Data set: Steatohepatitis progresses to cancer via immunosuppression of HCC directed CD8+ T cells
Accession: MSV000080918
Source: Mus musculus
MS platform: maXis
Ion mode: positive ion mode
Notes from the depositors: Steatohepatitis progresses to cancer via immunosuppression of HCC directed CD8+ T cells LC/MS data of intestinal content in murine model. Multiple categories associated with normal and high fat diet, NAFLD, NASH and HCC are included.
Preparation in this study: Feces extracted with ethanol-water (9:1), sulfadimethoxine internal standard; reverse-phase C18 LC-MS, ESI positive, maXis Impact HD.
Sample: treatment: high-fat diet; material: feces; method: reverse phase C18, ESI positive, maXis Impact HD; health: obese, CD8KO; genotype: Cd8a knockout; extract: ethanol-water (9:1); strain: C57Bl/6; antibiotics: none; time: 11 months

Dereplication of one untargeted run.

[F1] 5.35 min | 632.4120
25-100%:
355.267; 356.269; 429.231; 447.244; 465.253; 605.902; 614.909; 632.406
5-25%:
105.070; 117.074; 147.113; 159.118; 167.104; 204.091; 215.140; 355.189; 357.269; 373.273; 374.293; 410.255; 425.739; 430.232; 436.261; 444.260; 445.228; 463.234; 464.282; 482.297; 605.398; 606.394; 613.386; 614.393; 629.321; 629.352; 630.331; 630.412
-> No annotation.

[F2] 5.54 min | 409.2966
25-100%:
355.265 [C24H35O2+]; 371.260; 373.275 [C24H37O3+]
5-25%:
135.118; 159.118 [C12H15+]; 161.135; 173.133 [C13H17+]; 337.255 [C24H33O+]; 353.248; 354.253; 356.269; 372.265; 374.279; 389.269; 391.288 [C24H39O4+]; 407.278
0-5%:
109.102; 119.087; 121.100; 145.104; 147.117 [C11H15+]; 149.133; 157.103; 160.118; 187.150; 193.122; 199.154; 245.155; 299.204; 309.261 [C23H33+]; 319.243 [C24H31+]; 335.238; 338.263; 343.267 [C23H35O2+]; 375.283; 390.269
-> Tentative: Muricholic acid (C24H40O5, [M+H]+), CC(CCC(=O)O)C1CCC2C3C(O)C(O)C4CC(O)CCC4(C)C3CCC12C, or a close isomer. Could also be cholic acid (CC(CCC(=O)O)C1CCC2C3C(O)CC4CC(O)CCC4(C)C3CC(O)C12C). Compound class: Lipids and lipid-like molecules > Steroids and steroid derivatives.

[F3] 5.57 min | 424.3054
25-100%:
353.249 [C24H33O2+]; 371.260 [C24H35O3+]; 372.264; 387.258; 389.274 [C24H37O4+]; 405.266; 424.307 [C24H42NO5+ precursor]
5-25%:
117.072 [C9H9+]; 143.083; 145.105; 159.118 [C12H15+]; 167.106 [C10H15O2+]; 171.116; 173.136; 185.131; 189.129 [C13H17O+]; 193.124 [C12H17O2+]; 199.151 [C15H19+]; 212.152; 213.168; 227.144 [C16H19O+]; 245.158; 277.218 [C18H29O2+]; 335.229; 341.249 [C23H33O2+]; 342.253; 343.231 [C22H31O3+]; 351.233; 354.268 [C20H36NO4+]; 355.259; 369.242; 388.253; 390.272; 406.265; 407.273; 422.261
-> Composition C24H42NO5+; not identified further. Class: Steroids and steroid derivatives.
Possible structures for C24H38O5 [M+NH4]+ (probability): 3-alpha-7-beta-12-keto, CC(CCC(=O)O)C1CCC2C3C(O)CC4CC(O)CCC4(C)C3CC(=O)C12C 0.26; 7-Ketodeoxycholic acid, CC(CCC(=O)O)C1CCC2C3C(=O)CC4CC(O)CCC4(C)C3CC(O)C12C 0.17; other 0.57

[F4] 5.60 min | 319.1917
25-100%:
165.091 [C10H13O2+]; 203.109 [C13H15O2+]; 301.185; 319.193 [C19H27O4+ precursor]
5-25%:
79.053; 81.070 [C6H9+]; 115.008; 119.082; 125.101; 131.085 [C10H11+]; 137.103; 149.096 [C10H13O+]; 151.117; 163.116; 165.054; 177.093 [C11H13O2+]; 177.130; 179.129 [C8H19O4+]; 185.110; 186.113; 200.160; 226.109; 235.136 [C14H19O3+]; 243.122; 244.120; 245.159; 255.174 [C18H23O+]; 273.189 [C18H25O2+]; 275.203 [C18H27O2+]; 283.163; 284.119; 289.158; 292.198; 299.242; 303.111; 309.679
-> Composition C19H27O4+; not identified further.

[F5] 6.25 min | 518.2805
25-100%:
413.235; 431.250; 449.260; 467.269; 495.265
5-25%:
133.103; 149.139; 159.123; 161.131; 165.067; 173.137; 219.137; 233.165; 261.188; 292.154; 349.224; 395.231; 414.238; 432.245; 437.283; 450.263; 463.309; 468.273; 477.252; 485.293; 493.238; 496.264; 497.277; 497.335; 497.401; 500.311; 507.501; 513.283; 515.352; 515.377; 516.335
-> No annotation.

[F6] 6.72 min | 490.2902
25-100%:
104.107 [C5H14NO+]; 431.218 [C19H37NaO7P+]; 490.291 [C22H46NNaO7P+ precursor]
5-25%:
86.096 [C5H12N+]; 149.099; 184.074; 189.131; 285.249; 341.250; 357.281; 432.226; 473.291; 487.287; 487.342; 487.803; 488.365
0-5%:
132.101 [C6H14NO2+]; 146.984 [C2H5NaO4P+]; 147.119 [C11H15+]; 156.076; 163.116; 165.092 [C10H13O2+]; 171.118 [C13H15+]; 187.106; 199.150 [C15H19+]; 213.130 [C15H17O+]; 221.203; 233.135 [C18H17+]; 233.168; 260.199; 274.161; 305.131; 317.186 [C14H31NaO4P+]; 375.259; 463.240; 471.355
-> [M+Na]+ of PC O-14:0, C22H46NO7P.

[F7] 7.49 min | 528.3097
25-100%:
387.290 [C25H39O3+]; 528.310 [C27H47NO7P+ precursor]
5-25%:
81.070 [C6H9+]; 104.107 [C5H14NO+]; 116.057; 133.102 [C10H13+]; 135.086; 159.117 [C12H15+]; 184.076; 195.007 [C5H8O6P+]; 199.112; 205.165; 213.124; 219.130; 261.196; 321.185 [C15H30O5P+]; 337.272; 338.273; 340.296; 341.292; 351.207; 353.205; 360.262; 365.281 [C19H42O4P+]; 388.299 [C21H43NO3P+]; 397.246; 410.245; 481.284; 491.377; 496.344; 510.301 [C27H45NO6P+]; 511.290; 525.278; 525.331; 525.372; 526.314
-> Best ion formula, uncertain: C27H47NO7P+.

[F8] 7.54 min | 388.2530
25-100%:
126.022 [C2H8NO3S+]; 386.327; 388.250 [C20H38NO4S+ precursor]
5-25%:
127.023; 144.037; 245.231 [C15H33S+]; 263.240 [C18H31O+]
0-5%:
81.071; 93.069; 108.085; 109.062; 113.093; 125.060; 128.020; 131.085 [C10H11+]; 131.948; 133.103 [C10H13+]; 135.115; 151.152; 165.082; 177.177; 193.195; 199.119; 217.195 [C16H25+]; 219.225; 222.077; 227.106; 230.104; 277.207; 285.268; 306.176; 315.227; 353.261; 355.271; 373.273; 386.285
-> Ion C20H38NO4S+, likely [M+H]+ of C20H37NO4S; structure open. Class: Fatty Acyls.

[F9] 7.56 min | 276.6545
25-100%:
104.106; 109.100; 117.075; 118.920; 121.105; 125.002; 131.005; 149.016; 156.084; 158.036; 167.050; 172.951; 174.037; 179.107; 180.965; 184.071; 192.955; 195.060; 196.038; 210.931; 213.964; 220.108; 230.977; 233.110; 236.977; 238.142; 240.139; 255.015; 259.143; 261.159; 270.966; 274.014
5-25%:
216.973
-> Not annotated.

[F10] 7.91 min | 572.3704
25-100%:
184.075 [C5H15NO4P+]; 572.373 [C30H55NO7P+ precursor]
5-25%:
104.108 [C5H14NO+]; 125.001 [C2H6O4P+]; 185.077; 570.358
0-5%:
86.097 [C5H12N+]; 88.039; 98.987; 135.091; 146.985; 162.133; 172.120; 186.078; 190.964; 193.127; 205.125; 223.150; 246.989; 280.092; 339.313; 365.304; 375.244; 389.303; 406.239; 474.396; 523.237; 526.522; 532.325; 554.365; 555.362; 555.437; 556.328; 557.247; 569.316; 570.427
-> [M+H]+ of LPC 22:4, C30H54NO7P.

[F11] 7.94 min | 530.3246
25-100%:
389.306 [C25H41O3+]; 530.326
5-25%:
104.106 [C5H14NO+]; 109.103 [C8H13+]; 119.086 [C9H11+]; 339.293; 358.315 [C24H40NO+]; 390.311; 512.316 [C27H47NO6P+]; 522.350; 527.280; 527.323; 528.324
0-5%:
81.068; 95.086 [C7H11+]; 115.059; 132.103 [C6H14NO2+]; 135.120; 142.025; 146.104; 173.025; 184.078 [C12H10NO+]; 185.088; 231.213 [C17H27+]; 300.263; 371.236 [C20H36O4P+]; 389.207; 403.291; 455.341; 456.316; 469.268; 510.290; 511.374; 514.329; 527.402; 528.420
-> Composition C27H49NO7P+; not identified further. Class: Glycerophospholipids.

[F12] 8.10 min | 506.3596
25-100%:
104.107 [C5H14NO+]; 184.075; 506.360 [C26H53NO6P+ precursor]
5-25%:
86.096 [C5H12N+]; 125.001 [C2H6O4P+]; 339.290 [C21H39O3+]; 492.345 [C25H51NO6P+]; 503.340
0-5%:
87.045; 97.102; 105.110; 135.081; 166.064; 175.150; 181.029; 184.040; 185.081; 237.093; 240.101; 258.115; 327.294; 365.308 [C23H41O3+]; 416.262; 433.269; 434.276; 452.277; 471.344; 475.282; 485.269; 487.342; 489.356; 490.365; 491.358; 493.305; 504.285; 504.341
-> [M+H]+ of LPC O-18:2, C26H52NO6P.

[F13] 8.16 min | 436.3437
25-100%:
309.260 [C23H33+]; 355.266 [C24H35O2+]; 373.277 [C24H37O3+]; 419.317 [C26H43O4+]
5-25%:
135.118 [C10H15+]; 145.103 [C11H13+]; 147.119; 149.133 [C11H17+]; 183.115; 199.151 [C15H19+]; 201.165 [C15H21+]; 215.181 [C16H23+]; 310.262; 319.243 [C24H31+]; 321.207 [C19H29O4+]; 337.255 [C24H33O+]; 356.268; 374.280; 383.292; 420.321; 434.236; 434.293
0-5%:
119.086; 141.094; 143.084; 159.116; 175.154; 227.182 [C17H23+]; 241.198; 245.156; 255.175; 275.198; 303.195; 311.258 [C19H35O3+]; 417.297; 419.244
-> Ion C26H46NO4+, likely [M+NH4]+ of C26H42O4; structure open. Class: Steroids and steroid derivatives.
Possible structures for C26H42O4 [M+NH4]+ (probability): CCOC(=O)CCC(C)C1CCC2C3CCC4CC(O)CCC4(C)C3CC(=O)C12C (in silico) 0.10; other 0.90

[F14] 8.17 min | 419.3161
25-100%:
309.259 [C23H33+]; 355.263 [C24H35O2+]; 373.275 [C24H37O3+]; 419.316 [C26H43O4+ precursor]
5-25%:
145.103 [C11H13+]; 149.132 [C11H17+]; 159.113; 197.082; 199.150 [C15H19+]; 213.164 [C16H21+]; 215.180 [C16H23+]; 229.163; 235.171; 241.201; 310.267; 327.272 [C23H35O+]; 337.255 [C24H33O+]; 338.260; 356.267; 374.277; 383.298; 401.305 [C26H41O3+]; 417.297
0-5%:
109.101 [C8H13+]; 121.103; 147.120; 157.103 [C12H13+]; 201.166 [C15H21+]; 214.172; 227.142; 227.184; 247.173; 319.244 [C24H31+]; 320.251; 375.285; 384.301
-> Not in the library, but it fragments like a known compound (CC(CCC(=O)OCCCCC(O)CO)C1CCC2C3CCC4CC(O)CCC4(C)C3CC(=O)C12C) offset by -88.0524 = -C4H8O2. Likely C26H42O4, observed as [M+H]+. The scaffold is a hypothesis. Co-elutes with F13, which gives this ion as a fragment: possibly formed in the source.

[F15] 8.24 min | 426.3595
25-100%:
426.359 [C25H48NO4+ precursor]
5-25%:
85.028 [C4H5O2+]
0-5%:
83.086 [C6H11+]; 86.032; 144.105; 149.132; 265.255; 367.287 [C22H39O4+]; 368.286
-> Composition C25H48NO4+; not identified further. Class: Fatty Acyls.

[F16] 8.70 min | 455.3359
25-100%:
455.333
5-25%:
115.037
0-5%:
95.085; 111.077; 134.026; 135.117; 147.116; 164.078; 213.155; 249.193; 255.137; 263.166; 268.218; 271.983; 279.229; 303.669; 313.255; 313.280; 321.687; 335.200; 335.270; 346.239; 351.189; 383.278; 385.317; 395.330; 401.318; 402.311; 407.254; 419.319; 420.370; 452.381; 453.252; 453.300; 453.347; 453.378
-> No annotation.

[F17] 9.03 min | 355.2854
25-100%:
245.228 [C18H29+]; 263.240 [C18H31O+]; 337.276 [C21H37O3+]
5-25%:
95.084; 97.100; 109.103 [C8H13+]; 111.080 [C7H11O+]; 119.087 [C9H11+]; 121.103 [C9H13+]; 123.117 [C9H15+]; 124.121; 125.132; 135.116; 147.117 [C11H15+]; 149.131; 155.146; 161.136; 163.145; 165.163; 179.178; 190.170; 217.142; 221.229 [C16H29+]; 246.231; 247.238; 263.200; 264.241; 281.254; 338.281; 353.257; 353.763; 355.282
0-5%:
110.104; 111.119; 175.146; 338.351
-> Composition C21H39O4+; not identified further. Class: Fatty Acyls.

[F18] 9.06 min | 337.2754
25-100%:
337.276 [C21H37O3+ precursor]
5-25%:
81.069 [C6H9+]; 95.085 [C7H11+]
0-5%:
79.053; 82.074; 83.085 [C6H11+]; 93.070 [C7H9+]; 105.070 [C8H9+]; 109.104; 110.104; 111.079; 115.054 [C9H7+]; 119.087 [C9H11+]; 121.104; 122.090; 123.116; 125.091; 128.108; 133.099; 145.104; 147.119; 149.133 [C11H17+]; 161.131; 165.136; 175.145; 193.101; 197.132; 245.231; 270.922; 293.717; 317.282; 323.236; 326.329; 331.121; 334.043; 335.351
-> Composition C21H37O3+; not identified further.
Possible structures for C21H36O3 [M+H]+ (probability): Pregnanetriol, CC(O)C1(O)CCC2C3CCC4CC(O)CCC4(C)C3CCC21C 0.11; oxiran-2-ylmethyl (9Z,12Z)-octadeca-9,12-dienoate, CCCCCC=CCC=CCCCCCCCC(=O)OCC1CO1 0.04; other 0.85
